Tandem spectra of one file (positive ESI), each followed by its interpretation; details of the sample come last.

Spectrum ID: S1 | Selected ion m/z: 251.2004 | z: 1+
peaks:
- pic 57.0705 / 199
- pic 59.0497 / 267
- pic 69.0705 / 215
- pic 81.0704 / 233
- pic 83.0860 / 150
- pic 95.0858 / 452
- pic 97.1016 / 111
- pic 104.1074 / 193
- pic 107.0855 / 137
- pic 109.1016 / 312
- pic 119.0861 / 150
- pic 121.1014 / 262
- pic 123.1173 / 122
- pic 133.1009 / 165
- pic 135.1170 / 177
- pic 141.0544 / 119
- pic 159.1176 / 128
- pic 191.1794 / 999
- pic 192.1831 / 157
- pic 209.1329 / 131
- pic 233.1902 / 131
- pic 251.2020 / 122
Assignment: C16H27O2+; most likely C16H26O2 as [M+H]+. No structure assigned. RT = 1.9 min.
Peak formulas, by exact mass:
- 57.0705: C4H9+ (loss of C12H18O2)
- 59.0497: C3H7O+ (loss of C13H20O)
- 69.0705: C5H9+ (loss of C11H18O2)
- 81.0704: C6H9+ (loss of C10H18O2)
- 83.0860: C6H11+ (loss of C10H16O2)
- 95.0858: C7H11+ (loss of C9H16O2)
- 97.1016: C7H13+ (loss of C9H14O2)
- 107.0855: C8H11+ (loss of C8H16O2)
- 109.1016: C8H13+ (loss of C8H14O2)
- 119.0861: C9H11+ (loss of C7H16O2)
- 191.1794: C14H23+ (loss of C2H4O2)
- 233.1902: C16H25O+ (loss of H2O)
- 251.2020: precursor
Possible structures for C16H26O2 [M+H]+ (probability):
- Sclareolide, CC1(C)CCCC2(C)C1CCC1(C)OC(=O)CC12: 0.37
- CC1CCC2C(C)(C)CCCC23CC(=O)OC13C: 0.04
- CC1CC2C(C)(C)CCCC2(C)C2CC(=O)OC12: 0.04
- CC1CCCC2(C)C1CCC(C)C21CCC(=O)O1: 0.03
- none of these: 0.52

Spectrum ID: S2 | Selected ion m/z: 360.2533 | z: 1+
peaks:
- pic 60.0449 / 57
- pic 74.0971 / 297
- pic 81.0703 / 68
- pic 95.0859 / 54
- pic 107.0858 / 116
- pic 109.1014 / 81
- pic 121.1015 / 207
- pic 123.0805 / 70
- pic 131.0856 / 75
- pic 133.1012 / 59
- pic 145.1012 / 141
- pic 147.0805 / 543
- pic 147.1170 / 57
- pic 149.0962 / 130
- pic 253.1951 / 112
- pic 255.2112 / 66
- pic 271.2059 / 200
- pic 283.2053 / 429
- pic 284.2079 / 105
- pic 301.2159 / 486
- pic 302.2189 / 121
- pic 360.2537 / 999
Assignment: Composition C22H34NO3+; not identified further. Likely class: Prenol lipids. RT = 3.5 min.
Peak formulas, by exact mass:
- 60.0449: C2H6NO+
- 74.0971: C4H12N+
- 81.0703: C6H9+
- 95.0859: C7H11+
- 107.0858: C8H11+
- 109.1014: C8H13+
- 123.0805: C8H11O+
- 147.0805: C10H11O+
- 149.0962: C10H13O+
- 253.1951: C19H25+ (loss of C3H9NO3)
- 255.2112: C19H27+ (loss of C3H7NO3)
- 271.2059: C19H27O+ (loss of C3H7NO2)
- 283.2053: C20H27O+ (loss of C2H7NO2)
- 301.2159: C20H29O2+ (loss of C2H5NO)
- 360.2537: precursor

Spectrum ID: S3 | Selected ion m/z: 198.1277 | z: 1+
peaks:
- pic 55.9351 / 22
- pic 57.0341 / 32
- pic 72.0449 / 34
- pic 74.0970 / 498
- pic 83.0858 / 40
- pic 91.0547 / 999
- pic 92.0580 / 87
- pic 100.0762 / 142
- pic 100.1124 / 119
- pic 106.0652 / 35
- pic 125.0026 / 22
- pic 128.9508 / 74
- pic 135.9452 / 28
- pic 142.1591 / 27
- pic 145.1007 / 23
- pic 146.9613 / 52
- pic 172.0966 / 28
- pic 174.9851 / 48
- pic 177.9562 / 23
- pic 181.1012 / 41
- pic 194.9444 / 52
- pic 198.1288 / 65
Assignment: Composition C14H16N+; not identified further. RT = 2.7 min.
Peak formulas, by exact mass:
- 83.0858: C6H11+ (loss of C8H5N)
- 91.0547: C7H7+ (loss of C7H9N)
- 181.1012: C14H13+ (loss of NH3)
- 198.1288: precursor

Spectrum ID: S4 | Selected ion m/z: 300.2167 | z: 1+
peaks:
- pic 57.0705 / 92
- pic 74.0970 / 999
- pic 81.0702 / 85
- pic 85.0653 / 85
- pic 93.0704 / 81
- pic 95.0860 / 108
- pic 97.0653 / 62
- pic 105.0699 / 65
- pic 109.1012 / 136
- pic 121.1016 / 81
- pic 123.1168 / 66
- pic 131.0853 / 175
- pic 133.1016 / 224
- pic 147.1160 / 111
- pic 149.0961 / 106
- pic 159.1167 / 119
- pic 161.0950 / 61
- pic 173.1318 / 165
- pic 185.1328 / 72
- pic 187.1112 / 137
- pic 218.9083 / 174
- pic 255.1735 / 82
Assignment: Composition C16H30NO4+; not identified further. RT = 3.4 min.
Peak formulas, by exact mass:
- 57.0705: C4H9+
- 81.0702: C6H9+
- 85.0653: C5H9O+
- 93.0704: C7H9+
- 95.0860: C7H11+
- 97.0653: C6H9O+
- 105.0699: C8H9+ (loss of C8H21NO4)
- 109.1012: C8H13+ (loss of C8H17NO4)
- 149.0961: C10H13O+ (loss of C6H17NO3)
- 185.1328: C14H17+ (loss of C2H13NO4)
- 187.1112: C13H15O+ (loss of C3H15NO3)

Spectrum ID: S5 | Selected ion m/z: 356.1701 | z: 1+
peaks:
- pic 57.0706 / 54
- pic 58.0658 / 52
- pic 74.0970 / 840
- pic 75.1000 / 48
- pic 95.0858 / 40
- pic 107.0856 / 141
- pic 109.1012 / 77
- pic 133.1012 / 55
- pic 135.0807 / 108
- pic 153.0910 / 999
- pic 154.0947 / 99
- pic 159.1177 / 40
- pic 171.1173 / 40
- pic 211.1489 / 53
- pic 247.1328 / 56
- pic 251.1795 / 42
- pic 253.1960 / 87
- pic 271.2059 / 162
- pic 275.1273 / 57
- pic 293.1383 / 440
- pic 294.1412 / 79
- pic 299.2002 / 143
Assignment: Composition C17H26NO7+; not identified further. RT = 4.1 min.
Peak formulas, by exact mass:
- 57.0706: C4H9+
- 95.0858: C7H11+
- 107.0856: C8H11+
- 109.1012: C8H13+
- 135.0807: C9H11O+
- 153.0910: C9H13O2+
- 171.1173: C13H15+ (loss of C4H11NO7)
- 211.1489: C16H19+ (loss of CH7NO7)
- 247.1328: C15H19O3+ (loss of C2H7NO4)
- 275.1273: C16H19O4+ (loss of CH7NO3)
- 293.1383: C16H21O5+ (loss of CH5NO2)

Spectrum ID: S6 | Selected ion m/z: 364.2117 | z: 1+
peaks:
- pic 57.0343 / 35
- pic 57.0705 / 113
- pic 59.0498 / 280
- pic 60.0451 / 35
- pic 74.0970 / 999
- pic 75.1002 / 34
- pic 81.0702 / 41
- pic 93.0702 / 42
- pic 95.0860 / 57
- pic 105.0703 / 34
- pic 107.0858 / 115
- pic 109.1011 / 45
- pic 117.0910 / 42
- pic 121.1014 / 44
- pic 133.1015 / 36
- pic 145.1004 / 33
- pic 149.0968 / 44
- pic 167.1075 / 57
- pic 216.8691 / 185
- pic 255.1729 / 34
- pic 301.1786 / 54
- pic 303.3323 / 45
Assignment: Composition C20H30NO5+; not identified further. RT = 4.1 min.
Peak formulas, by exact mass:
- 57.0705: C4H9+
- 59.0498: C3H7O+
- 81.0702: C6H9+
- 93.0702: C7H9+
- 95.0860: C7H11+
- 107.0858: C8H11+
- 109.1011: C8H13+
- 117.0910: C6H13O2+
- 149.0968: C10H13O+
- 167.1075: C10H15O2+ (loss of C10H15NO3)

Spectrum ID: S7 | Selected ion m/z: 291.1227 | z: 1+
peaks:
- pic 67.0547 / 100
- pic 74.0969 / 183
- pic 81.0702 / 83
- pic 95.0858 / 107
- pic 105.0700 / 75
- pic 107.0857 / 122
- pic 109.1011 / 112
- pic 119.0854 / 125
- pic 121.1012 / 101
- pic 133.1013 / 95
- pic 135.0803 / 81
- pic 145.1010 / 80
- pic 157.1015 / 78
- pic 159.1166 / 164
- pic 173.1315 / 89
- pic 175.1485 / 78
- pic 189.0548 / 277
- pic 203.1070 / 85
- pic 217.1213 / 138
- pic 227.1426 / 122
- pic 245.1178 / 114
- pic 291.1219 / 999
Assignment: Composition C16H19O5+; not identified further. RT = 3.5 min.
Peak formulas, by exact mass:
- 67.0547: C5H7+
- 81.0702: C6H9+
- 95.0858: C7H11+ (loss of C9H8O5)
- 105.0700: C8H9+ (loss of C8H10O5)
- 107.0857: C8H11+ (loss of C8H8O5)
- 109.1011: C8H13+ (loss of C8H6O5)
- 119.0854: C9H11+ (loss of C7H8O5)
- 135.0803: C9H11O+ (loss of C7H8O4)
- 157.1015: C12H13+ (loss of C4H6O5)
- 175.1485: C13H19+ (loss of C3O5)
- 189.0548: C11H9O3+ (loss of C5H10O2)
- 203.1070: C13H15O2+ (loss of C3H4O3)
- 245.1178: C15H17O3+ (loss of CH2O2)
- 291.1219: precursor
Possible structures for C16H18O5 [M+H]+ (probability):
- chizhine B, CC(C)=CC1CC(CC(=O)c2cc(O)ccc2O)C(=O)O1: 0.28
- none of these: 0.72

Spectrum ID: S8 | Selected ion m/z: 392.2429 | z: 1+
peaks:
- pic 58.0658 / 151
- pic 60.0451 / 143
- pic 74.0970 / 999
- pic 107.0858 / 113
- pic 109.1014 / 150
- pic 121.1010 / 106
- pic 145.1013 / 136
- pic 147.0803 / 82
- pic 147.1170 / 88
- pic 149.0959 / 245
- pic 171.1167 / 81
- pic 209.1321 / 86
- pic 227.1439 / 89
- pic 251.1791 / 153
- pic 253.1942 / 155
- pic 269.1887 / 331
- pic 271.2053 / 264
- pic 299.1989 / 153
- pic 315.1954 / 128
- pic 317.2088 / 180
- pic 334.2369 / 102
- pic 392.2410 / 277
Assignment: Composition C22H34NO5+; not identified further. RT = 4.0 min.
Peak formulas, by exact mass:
- 58.0658: C3H8N+
- 60.0451: C2H6NO+
- 74.0970: C4H12N+
- 107.0858: C8H11+
- 109.1014: C8H13+
- 147.0803: C10H11O+
- 149.0959: C10H13O+
- 171.1167: C13H15+
- 209.1321: C16H17+ (loss of C6H17NO5)
- 227.1439: C16H19O+ (loss of C6H15NO4)
- 251.1791: C19H23+ (loss of C3H11NO5)
- 271.2053: C19H27O+ (loss of C3H7NO4)
- 315.1954: C20H27O3+ (loss of C2H7NO2)
- 392.2410: precursor

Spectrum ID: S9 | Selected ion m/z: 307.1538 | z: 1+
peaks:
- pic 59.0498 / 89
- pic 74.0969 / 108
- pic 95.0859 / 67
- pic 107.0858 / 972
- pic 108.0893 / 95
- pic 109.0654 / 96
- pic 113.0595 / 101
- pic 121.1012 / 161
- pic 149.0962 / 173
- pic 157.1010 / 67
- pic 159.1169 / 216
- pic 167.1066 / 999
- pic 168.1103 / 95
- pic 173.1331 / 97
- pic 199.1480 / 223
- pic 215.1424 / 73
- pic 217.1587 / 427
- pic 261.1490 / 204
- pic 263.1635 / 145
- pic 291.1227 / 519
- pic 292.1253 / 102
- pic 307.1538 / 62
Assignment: Composition C17H23O5+; not identified further. RT = 4.1 min.
Peak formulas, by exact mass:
- 59.0498: C3H7O+
- 95.0859: C7H11+
- 107.0858: C8H11+
- 109.0654: C7H9O+ (loss of C10H14O4)
- 113.0595: C6H9O2+ (loss of C11H14O3)
- 149.0962: C10H13O+ (loss of C7H10O4)
- 157.1010: C12H13+ (loss of C5H10O5)
- 167.1066: C10H15O2+ (loss of C7H8O3)
- 199.1480: C15H19+ (loss of C2H4O5)
- 215.1424: C15H19O+ (loss of C2H4O4)
- 217.1587: C15H21O+ (loss of C2H2O4)
- 261.1490: C16H21O3+ (loss of CH2O2)
- 291.1227: C16H19O5+ (loss of CH4)
- 307.1538: precursor

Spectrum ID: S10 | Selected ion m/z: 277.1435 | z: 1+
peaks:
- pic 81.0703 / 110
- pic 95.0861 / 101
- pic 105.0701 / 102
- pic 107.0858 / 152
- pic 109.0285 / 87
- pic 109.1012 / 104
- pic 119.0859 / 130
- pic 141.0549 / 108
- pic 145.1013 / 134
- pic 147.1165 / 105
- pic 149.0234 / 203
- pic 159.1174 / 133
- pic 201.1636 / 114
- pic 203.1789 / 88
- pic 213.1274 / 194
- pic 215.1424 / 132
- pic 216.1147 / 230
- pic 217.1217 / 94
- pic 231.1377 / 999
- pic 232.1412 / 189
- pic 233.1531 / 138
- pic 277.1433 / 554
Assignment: C16H21O4+; most likely C16H20O4 as [M+H]+. No structure assigned. RT = 3.7 min.
Peak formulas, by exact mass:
- 81.0703: C6H9+ (loss of C10H12O4)
- 95.0861: C7H11+ (loss of C9H10O4)
- 105.0701: C8H9+ (loss of C8H12O4)
- 107.0858: C8H11+ (loss of C8H10O4)
- 109.0285: C6H5O2+ (loss of C10H16O2)
- 109.1012: C8H13+ (loss of C8H8O4)
- 119.0859: C9H11+ (loss of C7H10O4)
- 141.0549: C7H9O3+ (loss of C9H12O)
- 149.0234: C8H5O3+ (loss of C8H16O)
- 213.1274: C15H17O+ (loss of CH2O2 + H2O)
- 215.1424: C15H19O+ (loss of CH2O3)
- 216.1147: C14H16O2+•
- 217.1217: C14H17O2+ (loss of C2H4O2)
- 231.1377: C15H19O2+ (loss of CH2O2)
- 233.1531: C15H21O2+ (loss of CO2)
- 277.1433: precursor

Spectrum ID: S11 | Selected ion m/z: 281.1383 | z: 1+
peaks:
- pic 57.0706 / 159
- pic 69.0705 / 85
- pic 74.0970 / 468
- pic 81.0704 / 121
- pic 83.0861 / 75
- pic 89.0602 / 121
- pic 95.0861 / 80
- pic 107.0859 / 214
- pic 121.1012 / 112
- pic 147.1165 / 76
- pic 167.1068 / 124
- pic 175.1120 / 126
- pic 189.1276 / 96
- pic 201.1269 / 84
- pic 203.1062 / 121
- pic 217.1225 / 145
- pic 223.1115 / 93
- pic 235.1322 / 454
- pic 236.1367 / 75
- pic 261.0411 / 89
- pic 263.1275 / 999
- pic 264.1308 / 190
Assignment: C15H21O5+; most likely C15H20O5 as [M+H]+. No structure assigned. RT = 3.3 min.
Peak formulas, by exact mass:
- 57.0706: C4H9+
- 69.0705: C5H9+
- 81.0704: C6H9+
- 83.0861: C6H11+ (loss of C9H10O5)
- 89.0602: C4H9O2+ (loss of C11H12O3)
- 95.0861: C7H11+ (loss of C8H10O5)
- 107.0859: C8H11+ (loss of C7H10O5)
- 167.1068: C10H15O2+ (loss of C5H6O3)
- 175.1120: C12H15O+ (loss of C3H6O4)
- 189.1276: C13H17O+ (loss of C2H4O4)
- 201.1269: C14H17O+ (loss of CH4O4)
- 203.1062: C13H15O2+ (loss of C2H6O3)
- 217.1225: C14H17O2+ (loss of CH2O2 + H2O)
- 263.1275: C15H19O4+ (loss of H2O)

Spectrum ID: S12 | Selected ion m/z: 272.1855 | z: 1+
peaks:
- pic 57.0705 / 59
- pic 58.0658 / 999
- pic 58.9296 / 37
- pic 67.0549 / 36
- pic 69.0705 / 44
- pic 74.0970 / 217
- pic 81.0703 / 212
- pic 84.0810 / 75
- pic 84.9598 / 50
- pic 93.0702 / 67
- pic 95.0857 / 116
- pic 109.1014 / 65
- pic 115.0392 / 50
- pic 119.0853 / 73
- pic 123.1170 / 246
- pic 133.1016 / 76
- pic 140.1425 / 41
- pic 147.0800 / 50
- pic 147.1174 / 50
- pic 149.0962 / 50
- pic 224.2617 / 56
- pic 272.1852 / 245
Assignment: C14H26NO4+; most likely C14H25NO4 as [M+H]+. No structure assigned. Likely class: Fatty Acyls. RT = 1.8 min.
Peak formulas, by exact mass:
- 57.0705: C4H9+
- 58.0658: C3H8N+
- 69.0705: C5H9+
- 74.0970: C4H12N+ (loss of C10H14O4)
- 81.0703: C6H9+ (loss of C8H17NO4)
- 84.0810: C5H10N+ (loss of C9H16O4)
- 93.0702: C7H9+ (loss of C7H17NO4)
- 95.0857: C7H11+ (loss of C7H15NO4)
- 109.1014: C8H13+ (loss of C6H13NO4)
- 115.0392: C5H7O3+ (loss of C9H19NO)
- 119.0853: C9H11+ (loss of C5H15NO4)
- 147.0800: C10H11O+ (loss of C4H15NO3)
- 149.0962: C10H13O+ (loss of C4H13NO3)
- 272.1852: precursor
Possible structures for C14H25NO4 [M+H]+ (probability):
- COC(=O)CCC(=O)OC1CC(C)(C)NC(C)(C)C1: 0.25
- CC1(C)CC(OC(=O)CCCC(=O)O)CC(C)(C)N1: 0.23
- CC(CC(=O)OC1CC(C)(C)NC(C)(C)C1)C(=O)O: 0.04
- none of these: 0.48

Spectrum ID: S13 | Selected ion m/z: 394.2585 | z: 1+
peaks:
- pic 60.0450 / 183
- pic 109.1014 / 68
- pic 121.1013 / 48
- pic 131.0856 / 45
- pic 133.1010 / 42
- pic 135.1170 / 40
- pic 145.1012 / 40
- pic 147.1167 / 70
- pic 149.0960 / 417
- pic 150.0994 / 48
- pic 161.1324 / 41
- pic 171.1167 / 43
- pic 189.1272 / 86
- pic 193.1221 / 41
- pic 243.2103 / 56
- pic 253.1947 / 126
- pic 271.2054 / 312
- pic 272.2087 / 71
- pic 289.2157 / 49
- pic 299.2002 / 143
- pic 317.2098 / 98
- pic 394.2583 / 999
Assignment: Composition C22H36NO5+; not identified further. Likely class: Prenol lipids. RT = 3.7 min.
Peak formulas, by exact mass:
- 60.0450: C2H6NO+
- 109.1014: C8H13+
- 149.0960: C10H13O+
- 161.1324: C12H17+
- 171.1167: C13H15+
- 189.1272: C13H17O+
- 193.1221: C12H17O2+
- 243.2103: C18H27+ (loss of C4H9NO5)
- 253.1947: C19H25+ (loss of C3H11NO5)
- 271.2054: C19H27O+ (loss of C3H9NO4)
- 299.2002: C20H27O2+ (loss of C2H9NO3)
- 394.2583: precursor

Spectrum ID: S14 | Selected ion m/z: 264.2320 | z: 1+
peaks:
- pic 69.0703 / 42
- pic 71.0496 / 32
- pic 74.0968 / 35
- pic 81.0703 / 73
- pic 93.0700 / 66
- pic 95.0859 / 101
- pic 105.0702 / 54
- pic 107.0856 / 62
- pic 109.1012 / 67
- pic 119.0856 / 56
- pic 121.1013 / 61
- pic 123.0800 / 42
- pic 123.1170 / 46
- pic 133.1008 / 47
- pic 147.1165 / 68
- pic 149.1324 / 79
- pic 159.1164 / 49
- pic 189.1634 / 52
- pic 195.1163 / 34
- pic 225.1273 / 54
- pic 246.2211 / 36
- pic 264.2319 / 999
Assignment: Composition C17H30NO+; not identified further. RT = 3.3 min.
Peak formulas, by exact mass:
- 69.0703: C5H9+ (loss of C12H21NO)
- 71.0496: C4H7O+ (loss of C13H23N)
- 74.0968: C4H12N+ (loss of C13H18O)
- 81.0703: C6H9+ (loss of C11H21NO)
- 93.0700: C7H9+ (loss of C10H21NO)
- 95.0859: C7H11+ (loss of C10H19NO)
- 105.0702: C8H9+ (loss of C9H21NO)
- 107.0856: C8H11+ (loss of C9H19NO)
- 109.1012: C8H13+ (loss of C9H17NO)
- 119.0856: C9H11+ (loss of C8H19NO)
- 123.0800: C8H11O+ (loss of C9H19N)
- 149.1324: C11H17+ (loss of C6H13NO)
- 189.1634: C14H21+ (loss of C3H9NO)
- 246.2211: C17H28N+ (loss of H2O)
- 264.2319: precursor

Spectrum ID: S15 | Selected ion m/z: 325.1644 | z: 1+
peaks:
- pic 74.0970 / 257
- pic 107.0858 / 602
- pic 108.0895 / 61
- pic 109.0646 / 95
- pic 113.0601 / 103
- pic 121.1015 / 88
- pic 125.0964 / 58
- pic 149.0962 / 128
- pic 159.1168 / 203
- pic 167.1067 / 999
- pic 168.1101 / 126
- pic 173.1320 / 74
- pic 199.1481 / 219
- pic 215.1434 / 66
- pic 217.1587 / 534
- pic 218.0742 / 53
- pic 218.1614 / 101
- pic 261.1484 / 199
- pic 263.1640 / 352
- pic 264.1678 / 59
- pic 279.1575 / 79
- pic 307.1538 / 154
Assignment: C17H25O6+; most likely C17H24O6 as [M+H]+. No structure assigned. RT = 4.1 min.
Peak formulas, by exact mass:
- 107.0858: C8H11+
- 109.0646: C7H9O+
- 113.0601: C6H9O2+
- 125.0964: C8H13O+
- 149.0962: C10H13O+ (loss of C7H12O5)
- 167.1067: C10H15O2+ (loss of C7H10O4)
- 199.1481: C15H19+ (loss of C2H6O6)
- 215.1434: C15H19O+ (loss of C2H6O5)
- 217.1587: C15H21O+ (loss of C2H4O5)
- 261.1484: C16H21O3+ (loss of CH2O2 + H2O)
- 263.1640: C16H23O3+ (loss of CH2O3)
- 307.1538: C17H23O5+ (loss of H2O)

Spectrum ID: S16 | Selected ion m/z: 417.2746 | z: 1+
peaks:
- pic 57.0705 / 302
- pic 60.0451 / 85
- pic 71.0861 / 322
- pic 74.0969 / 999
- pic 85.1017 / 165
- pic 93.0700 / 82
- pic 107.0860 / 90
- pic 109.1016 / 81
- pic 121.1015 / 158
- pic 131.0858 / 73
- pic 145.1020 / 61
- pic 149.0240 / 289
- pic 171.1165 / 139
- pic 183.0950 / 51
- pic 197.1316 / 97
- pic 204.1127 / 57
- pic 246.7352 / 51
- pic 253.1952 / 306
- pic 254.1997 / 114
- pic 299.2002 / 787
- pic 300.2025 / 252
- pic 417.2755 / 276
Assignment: Composition C24H37N2O4+; not identified further. This ion alone may not settle the call. RT = 3.3 min.
Peak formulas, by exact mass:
- 57.0705: C4H9+
- 60.0451: C2H6NO+
- 71.0861: C5H11+
- 74.0969: C4H12N+
- 85.1017: C6H13+
- 93.0700: C7H9+
- 107.0860: C8H11+
- 109.1016: C8H13+
- 149.0240: C8H5O3+
- 171.1165: C13H15+
- 253.1952: C19H25+ (loss of C5H12N2O4)
- 299.2002: C20H27O2+ (loss of C4H10N2O2)
- 417.2755: precursor

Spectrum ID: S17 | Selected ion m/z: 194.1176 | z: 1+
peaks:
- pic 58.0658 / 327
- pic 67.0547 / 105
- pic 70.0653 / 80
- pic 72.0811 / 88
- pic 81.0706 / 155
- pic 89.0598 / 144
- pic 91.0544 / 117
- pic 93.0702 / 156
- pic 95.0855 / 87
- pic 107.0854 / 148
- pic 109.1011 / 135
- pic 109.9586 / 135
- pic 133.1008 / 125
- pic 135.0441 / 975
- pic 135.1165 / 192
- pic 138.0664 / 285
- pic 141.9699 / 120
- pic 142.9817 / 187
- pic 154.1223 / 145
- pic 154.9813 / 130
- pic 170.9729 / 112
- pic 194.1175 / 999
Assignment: Composition C11H16NO2+; not identified further. RT = 4.0 min.
Peak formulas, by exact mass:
- 58.0658: C3H8N+ (loss of C8H8O2)
- 67.0547: C5H7+ (loss of C6H9NO2)
- 70.0653: C4H8N+ (loss of C7H8O2)
- 72.0811: C4H10N+ (loss of C7H6O2)
- 81.0706: C6H9+ (loss of C5H7NO2)
- 91.0544: C7H7+ (loss of C4H9NO2)
- 93.0702: C7H9+ (loss of C4H7NO2)
- 95.0855: C7H11+ (loss of C4H5NO2)
- 107.0854: C8H11+ (loss of C3H5NO2)
- 109.1011: C8H13+ (loss of C3H3NO2)
- 135.0441: C8H7O2+ (loss of C3H9N)
- 194.1175: precursor
Possible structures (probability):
- (3-carboxyphenyl)methyl-trimethylazanium, C[N+](C)(C)Cc1cccc(C(=O)O)c1 as [M]+: 0.16
- 1,3-Benzodioxolylbutanamine, CCC(N)Cc1ccc2c(c1)OCO2 as [M+H]+: 0.08
- none of these: 0.76

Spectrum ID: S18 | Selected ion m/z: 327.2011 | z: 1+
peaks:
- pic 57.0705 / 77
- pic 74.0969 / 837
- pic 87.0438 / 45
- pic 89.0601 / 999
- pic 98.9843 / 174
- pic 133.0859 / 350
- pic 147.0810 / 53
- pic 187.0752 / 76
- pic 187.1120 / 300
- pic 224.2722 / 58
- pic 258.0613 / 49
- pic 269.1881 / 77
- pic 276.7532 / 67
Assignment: [M+H]+ of C14H30O8: heptaethylene glycol, OCCOCCOCCOCCOCCOCCOCCO. RT = 1.6 min.
Peak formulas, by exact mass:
- 57.0705: C4H9+
- 87.0438: C4H7O2+
- 89.0601: C4H9O2+ from *CCOCCO
- 147.0810: C10H11O+ (loss of C4H20O7)
Possible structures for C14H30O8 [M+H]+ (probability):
- heptaethylene glycol, OCCOCCOCCOCCOCCOCCOCCO: 0.94
- none of these: 0.06

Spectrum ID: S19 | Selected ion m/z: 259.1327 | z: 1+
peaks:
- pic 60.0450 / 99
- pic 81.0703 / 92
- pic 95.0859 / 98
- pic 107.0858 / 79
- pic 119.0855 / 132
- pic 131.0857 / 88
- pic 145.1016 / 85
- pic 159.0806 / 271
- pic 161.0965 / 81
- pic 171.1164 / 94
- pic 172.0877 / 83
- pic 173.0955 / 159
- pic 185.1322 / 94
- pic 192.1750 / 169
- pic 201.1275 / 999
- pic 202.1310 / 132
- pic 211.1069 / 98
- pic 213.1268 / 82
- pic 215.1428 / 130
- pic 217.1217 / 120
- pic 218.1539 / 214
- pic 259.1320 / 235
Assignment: Composition C16H19O3+; not identified further. RT = 3.9 min.
Peak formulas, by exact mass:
- 81.0703: C6H9+ (loss of C10H10O3)
- 95.0859: C7H11+ (loss of C9H8O3)
- 107.0858: C8H11+ (loss of C8H8O3)
- 119.0855: C9H11+ (loss of C7H8O3)
- 159.0806: C11H11O+ (loss of C5H8O2)
- 161.0965: C11H13O+ (loss of C5H6O2)
- 171.1164: C13H15+ (loss of C3H4O3)
- 173.0955: C12H13O+ (loss of C4H6O2)
- 185.1322: C14H17+ (loss of C2H2O3)
- 201.1275: C14H17O+ (loss of C2H2O2)
- 213.1268: C15H17O+ (loss of CH2O2)
- 215.1428: C15H19O+ (loss of CO2)
- 217.1217: C14H17O2+ (loss of C2H2O)
- 259.1320: precursor

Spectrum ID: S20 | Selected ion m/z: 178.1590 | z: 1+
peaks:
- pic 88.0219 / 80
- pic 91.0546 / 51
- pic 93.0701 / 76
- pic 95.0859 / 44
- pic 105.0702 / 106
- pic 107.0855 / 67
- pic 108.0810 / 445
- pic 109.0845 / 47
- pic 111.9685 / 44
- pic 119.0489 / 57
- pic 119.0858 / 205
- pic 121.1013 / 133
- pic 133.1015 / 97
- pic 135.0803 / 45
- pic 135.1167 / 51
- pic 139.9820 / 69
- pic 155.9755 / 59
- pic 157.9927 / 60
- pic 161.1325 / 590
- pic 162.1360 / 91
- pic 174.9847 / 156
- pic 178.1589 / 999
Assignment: C12H20N+; most likely C12H19N as [M+H]+. No structure assigned. RT = 2.0 min.
Peak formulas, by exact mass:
- 91.0546: C7H7+ (loss of C5H13N)
- 93.0701: C7H9+ (loss of C5H11N)
- 95.0859: C7H11+ (loss of C5H9N)
- 105.0702: C8H9+ (loss of C4H11N)
- 107.0855: C8H11+ (loss of C4H9N)
- 108.0810: C7H10N+ (loss of C5H10)
- 119.0858: C9H11+ (loss of C3H9N)
- 161.1325: C12H17+ (loss of NH3)
- 178.1589: precursor

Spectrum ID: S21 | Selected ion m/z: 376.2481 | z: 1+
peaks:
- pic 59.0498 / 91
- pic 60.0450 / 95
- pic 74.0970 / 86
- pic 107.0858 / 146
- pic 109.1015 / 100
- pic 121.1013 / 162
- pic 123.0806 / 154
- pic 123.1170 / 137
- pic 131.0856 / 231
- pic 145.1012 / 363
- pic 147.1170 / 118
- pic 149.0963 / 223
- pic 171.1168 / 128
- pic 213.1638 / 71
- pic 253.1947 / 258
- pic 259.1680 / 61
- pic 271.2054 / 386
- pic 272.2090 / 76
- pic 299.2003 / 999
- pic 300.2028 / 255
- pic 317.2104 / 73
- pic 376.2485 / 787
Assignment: Composition C22H34NO4+; not identified further. RT = 2.9 min.
Peak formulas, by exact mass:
- 59.0498: C3H7O+
- 107.0858: C8H11+
- 109.1015: C8H13+
- 123.0806: C8H11O+
- 149.0963: C10H13O+
- 171.1168: C13H15+
- 213.1638: C16H21+ (loss of C6H13NO4)
- 253.1947: C19H25+ (loss of C3H9NO4)
- 271.2054: C19H27O+ (loss of C3H7NO3)
- 299.2003: C20H27O2+ (loss of C2H7NO2)
- 376.2485: precursor

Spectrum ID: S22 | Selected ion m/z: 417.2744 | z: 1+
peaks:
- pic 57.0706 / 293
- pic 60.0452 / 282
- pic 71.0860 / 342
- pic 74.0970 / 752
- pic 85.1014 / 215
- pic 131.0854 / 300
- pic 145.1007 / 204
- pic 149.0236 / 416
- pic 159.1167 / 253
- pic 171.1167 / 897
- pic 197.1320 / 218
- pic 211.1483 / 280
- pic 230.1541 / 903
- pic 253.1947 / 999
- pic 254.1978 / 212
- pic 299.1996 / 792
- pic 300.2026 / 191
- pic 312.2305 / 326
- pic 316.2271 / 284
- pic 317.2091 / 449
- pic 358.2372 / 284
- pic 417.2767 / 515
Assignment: Composition C24H37N2O4+; not identified further. This ion alone may not settle the call. RT = 3.8 min.
Peak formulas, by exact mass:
- 57.0706: C4H9+
- 60.0452: C2H6NO+
- 71.0860: C5H11+
- 74.0970: C4H12N+
- 85.1014: C6H13+
- 149.0236: C8H5O3+
- 171.1167: C13H15+
- 197.1320: C15H17+
- 211.1483: C16H19+
- 230.1541: C15H20NO+ (loss of C9H17NO3)
- 253.1947: C19H25+ (loss of C5H12N2O4)
- 316.2271: C20H30NO2+ (loss of C4H7NO2)
- 358.2372: C22H32NO3+ (loss of C2H5NO)
- 417.2767: precursor

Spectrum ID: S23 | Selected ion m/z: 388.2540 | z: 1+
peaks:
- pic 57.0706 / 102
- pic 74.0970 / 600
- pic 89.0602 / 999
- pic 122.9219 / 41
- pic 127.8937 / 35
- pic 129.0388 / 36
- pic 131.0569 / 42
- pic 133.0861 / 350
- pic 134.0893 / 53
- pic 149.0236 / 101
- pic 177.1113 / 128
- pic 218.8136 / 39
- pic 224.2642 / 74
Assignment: Composition C16H38NO9+; not identified further. Likely class: Organooxygen compounds. RT = 1.9 min.
Peak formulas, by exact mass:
- 57.0706: C4H9+
- 89.0602: C4H9O2+
- 149.0236: C8H5O3+

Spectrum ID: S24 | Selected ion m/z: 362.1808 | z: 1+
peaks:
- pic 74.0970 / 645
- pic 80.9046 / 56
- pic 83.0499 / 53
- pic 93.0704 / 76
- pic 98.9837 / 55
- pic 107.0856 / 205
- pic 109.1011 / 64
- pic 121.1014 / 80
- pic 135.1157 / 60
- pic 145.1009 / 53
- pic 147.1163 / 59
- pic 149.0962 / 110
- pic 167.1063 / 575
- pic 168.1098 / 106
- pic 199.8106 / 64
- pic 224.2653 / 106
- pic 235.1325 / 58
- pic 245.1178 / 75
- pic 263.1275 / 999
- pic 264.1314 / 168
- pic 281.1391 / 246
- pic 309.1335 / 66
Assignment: Composition C16H28NO8+; not identified further. RT = 3.3 min.
Peak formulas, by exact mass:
- 83.0499: C5H7O+
- 93.0704: C7H9+
- 107.0856: C8H11+
- 109.1011: C8H13+
- 149.0962: C10H13O+
- 167.1063: C10H15O2+ (loss of C6H13NO6)
- 235.1325: C14H19O3+ (loss of C2H9NO5)
- 245.1178: C15H17O3+ (loss of CH11NO5)
- 263.1275: C15H19O4+ (loss of CH9NO4)
- 281.1391: C15H21O5+ (loss of CH7NO3)
- 309.1335: C16H21O6+ (loss of 2 H2O + NH3)

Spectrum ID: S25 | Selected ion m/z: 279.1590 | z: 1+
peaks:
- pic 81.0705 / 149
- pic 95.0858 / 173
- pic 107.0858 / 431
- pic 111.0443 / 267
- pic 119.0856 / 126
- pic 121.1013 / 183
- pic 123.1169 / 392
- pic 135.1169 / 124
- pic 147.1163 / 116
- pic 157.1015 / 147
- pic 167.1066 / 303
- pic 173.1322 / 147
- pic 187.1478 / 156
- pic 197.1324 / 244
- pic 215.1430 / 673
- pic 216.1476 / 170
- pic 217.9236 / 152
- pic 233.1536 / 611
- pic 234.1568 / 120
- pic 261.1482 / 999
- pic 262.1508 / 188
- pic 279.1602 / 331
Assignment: C16H23O4+; most likely C16H22O4 as [M+H]+. No structure assigned. RT = 4.1 min.
Peak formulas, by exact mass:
- 81.0705: C6H9+ (loss of C10H14O4)
- 95.0858: C7H11+ (loss of C9H12O4)
- 107.0858: C8H11+ (loss of C8H12O4)
- 111.0443: C6H7O2+ (loss of C10H16O2)
- 119.0856: C9H11+ (loss of C7H12O4)
- 157.1015: C12H13+ (loss of C4H10O4)
- 167.1066: C10H15O2+ (loss of C6H8O2)
- 187.1478: C14H19+ (loss of C2H4O4)
- 197.1324: C15H17+ (loss of CH6O4)
- 215.1430: C15H19O+ (loss of CH2O2 + H2O)
- 233.1536: C15H21O2+ (loss of CH2O2)
- 261.1482: C16H21O3+ (loss of H2O)
- 279.1602: precursor

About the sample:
Source given for the study: environmental samples
Acquired on: Q Exactive HF
Preparation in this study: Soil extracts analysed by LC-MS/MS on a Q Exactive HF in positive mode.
Study design: Non-targeted LC-MS/MS profiling of the soil metabolome from a forest, sampled. The runs are soil samples with blanks and pooled QC; no treatment groups are defined.
Run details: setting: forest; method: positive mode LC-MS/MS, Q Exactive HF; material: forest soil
Title: Tuebingen Forest Soil Meta-Metabolome
Tags: Soil, Meta-Metabolome
Accession: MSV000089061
